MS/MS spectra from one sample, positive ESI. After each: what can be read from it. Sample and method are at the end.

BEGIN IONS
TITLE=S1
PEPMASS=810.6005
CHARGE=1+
52.0572 6
136.0045 7
182.9740 5
184.0736 100 C5H15NO4P+
185.0827 13 C12H11NO+•
197.0224 5
208.0001 7 C5H7NO6P+
265.2759 6
288.9233 7
308.2838 6
366.1505 7
381.0771 9
396.2464 6
434.1781 6
437.4273 5
442.2257 7
447.2814 6
478.9586 5
484.8015 7
508.3031 5 C24H47NO8P+
526.3312 7 C28H49NO6P+
552.2423 6
603.5210 7
604.5685 8 C39H74NO3+
625.5046 5
627.5333 8 C41H71O4+
628.5226 6
629.5381 7
632.6192 5
694.4929 7
694.5366 7
710.9776 6
716.9850 6
743.0380 6
756.5499 7 C42H79NO8P+
810.5994 10 precursor
END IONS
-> Level 3: PC 38:4 | C46H84NO8P | [M+H]+. Only the total of carbons and double bonds is known. RT = 7.8 min

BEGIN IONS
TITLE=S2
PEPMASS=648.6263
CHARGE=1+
87.0481 29
115.0476 23
140.0565 27
158.9620 24
159.0247 26
199.0283 33
234.8888 23
252.2694 24 C17H34N+
253.2732 30
254.9153 23
263.7179 26
264.2682 100 C18H34N+
265.0852 34
282.2784 45 C18H36NO+
282.3085 28
283.2891 29
284.8178 27
294.9180 30
299.1732 26
310.8759 24
361.0603 30
369.2345 29
372.1739 29
383.1913 23
422.2497 24
483.1795 26
538.5944 24 C36H76NO+
604.7109 33
607.4758 26
607.6964 27
623.4139 34
630.6138 45
630.7113 28
645.4963 25
646.4287 41
646.9297 25
END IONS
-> ceramide; Cer 18:1;O2/24:1; C42H81NO3; [M+H]+. RT = 10.4 min

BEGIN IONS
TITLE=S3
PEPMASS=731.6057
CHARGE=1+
82.9431 11
95.0816 6
117.0884 7
136.0091 8
142.1508 7
184.0749 100 C12H10NO+
184.9989 6 C7H6O4P+
185.0719 7
203.1775 10
227.1990 9
263.0466 12
264.9327 7
319.2269 6 C20H31O3+
323.1206 7
339.2914 10
341.3145 12 C20H41N2O2+
352.2044 8
356.1699 10
357.1497 10
371.1617 9
391.0443 10
392.0198 9
400.0502 6
439.1877 6
447.1258 5
513.1007 6
516.7545 7
531.2562 11
569.5429 5
592.5222 10
603.9576 9
609.0439 6
642.3860 12
672.1461 8
673.4145 7
703.9665 8
END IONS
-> Lipid: SM 36:1;O2 (C41H83N2O6P, [M+H]+). RT = 6.9 min

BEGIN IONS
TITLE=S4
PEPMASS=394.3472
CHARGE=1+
65.9499 2
90.9819 2
106.0678 6
115.9601 1
119.0740 2
125.9134 2
131.1597 2
134.0964 39 C9H12N+
134.1180 4
135.0986 5
148.0849 2
150.0216 2
167.1736 2
182.0830 1
201.8629 2
205.7735 2
226.9482 2
227.0920 2
232.0041 2
251.1594 2
291.1620 2
303.2656 2
308.0372 2
308.2299 2
312.1397 2
318.2982 2
321.7369 1
322.1471 2
322.2541 6 C23H32N+
323.2625 10 C23H33N+•
336.2703 2 C24H34N+
353.1689 1
377.7755 2
389.2200 2
392.3283 2
394.3474 100 precursor
END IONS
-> Ion C28H44N+, likely [M+H]+ of C28H43N; structure open. Class: Benzene and substituted derivatives. Estimated probability 0.98. RT = 10.7 min.
Chance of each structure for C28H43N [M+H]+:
  DODPA, CC(C)(C)CC(C)(C)c1ccc(Nc2ccc(C(C)(C)CC(C)(C)C)cc2)cc1: 30%
  CCC(C)CC(C)(C)c1ccc(Nc2ccc(C(C)(C)CC(C)(C)C)cc2)cc1: 4%
  none of these: 66%

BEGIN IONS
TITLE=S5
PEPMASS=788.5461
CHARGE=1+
104.1078 10
109.1032 15
131.0844 10
147.9855 12
153.1270 10 C10H17O+
164.0143 10
173.0821 12
173.1527 9 C10H21O2+
184.0738 100
185.0747 10
196.8666 12
227.0287 12
242.9358 12
265.2538 9 C18H33O+
314.0914 9
314.9269 9
339.2838 10
340.3024 13
341.3092 9
352.2910 12
388.2631 10
459.3911 8
480.8277 12
601.5236 9
603.5377 43 C39H71O4+
604.5454 13 C35H75NO4P+
605.5447 12
623.3798 10
649.5008 8 C39H69O7+
651.5287 15
658.4374 8
705.0127 10
727.0066 10
749.5015 9
757.5665 8
784.5852 9
END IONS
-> Fragments are those of a phosphatidylserine. Mass fits PS 36:2, C42H78NO10P, as [M+H]+. Sum composition; the individual chains are not resolved. RT = 8.4 min

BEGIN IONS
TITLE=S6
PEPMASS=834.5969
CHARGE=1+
93.0687 5
121.1015 5 C9H13+
183.1352 6
184.0726 100 C5H15NO4P+
185.0746 12
186.0764 5
217.8938 7
257.2465 7 C16H33O2+
266.0111 5
283.9990 4
284.9934 5
287.9946 5
301.1633 6
320.0157 5
341.2974 9
385.2753 6 C25H37O3+
421.2610 9
430.2847 5
480.9746 6
510.4113 4
551.5021 8 C35H67O4+
577.4996 4 C40H65O2+
650.5330 5
651.5289 31
652.5376 12
655.6282 4
767.4888 5
773.5033 8
774.5157 5
781.5348 5
784.7000 5
795.9044 5
830.9450 5
831.5525 5
832.5661 5
834.5862 15
END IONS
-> phosphatidylcholine; PC 40:6; C48H84NO8P; [M+H]+. RT = 9.6 min

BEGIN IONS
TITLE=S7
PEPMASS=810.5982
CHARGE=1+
91.0527 5
99.1145 4
145.1048 6
146.0978 5
156.8809 4
164.0062 7
165.9774 6
184.0735 100 C5H15NO4P+
185.0744 10
190.8960 5
204.1448 7
208.0002 9 C5H7NO6P+
242.8640 6
254.8260 5
284.2590 5 C17H34NO2+
291.2275 5
341.2975 8
357.1948 4
431.3535 5 C28H47O3+
446.3568 5
450.3555 4
504.3756 6
526.3010 4
625.5204 5
626.5163 4 C40H68NO4+
627.5354 4 C41H71O4+
628.5427 9
652.6643 8
670.4567 5
707.4781 4
749.5000 4
753.5159 4
754.6131 6 C44H85NO6P+
802.7724 4
808.0132 6
810.5990 8 precursor
END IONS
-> [M+H]+ of PC 38:4, C46H84NO8P (rule-based lipid annotation). Sum composition; the individual chains are not resolved. RT = 9.8 min

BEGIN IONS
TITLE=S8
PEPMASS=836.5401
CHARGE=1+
91.0527 13
107.0529 8
119.1581 8
131.0886 8
137.1287 7
158.1041 9
177.1114 10
184.0719 100
187.0974 7 C9H15O4+
203.1806 7 C15H23+
207.9952 16
224.0221 9
267.2154 9
268.0068 9
269.2232 7
284.0345 9
340.0157 7
355.2963 7
387.3149 8
397.1728 8
398.2740 7
477.3719 7
526.3011 7
545.9816 9
551.4979 7
579.3956 8
649.5217 10
651.5339 43
651.6150 8
652.5387 44
653.5406 24
654.5628 7
749.4835 8
780.6351 7
782.5413 8
834.6010 15
END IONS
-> Lipid: PS 40:6 (C46H78NO10P, [M+H]+). Only the total of carbons and double bonds is known. RT = 9.4 min

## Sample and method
Acquired on: maXis
Method: extraction methanol-water (1:1); C18 positive ESI
Run type: blank
Data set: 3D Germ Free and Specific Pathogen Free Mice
